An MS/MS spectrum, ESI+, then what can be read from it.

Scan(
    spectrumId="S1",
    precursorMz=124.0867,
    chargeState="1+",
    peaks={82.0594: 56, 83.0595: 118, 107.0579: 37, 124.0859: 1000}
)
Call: The ion is C6H10N3+. (p = 1.00). Retention 392 s.
Fragment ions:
83.0595 C4H7N2+ loss of C2H3N
124.0859 C6H10N3+ (precursor)

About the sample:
Acquired on: maXis
Run type: blank
Data set: AMG 500 09202016
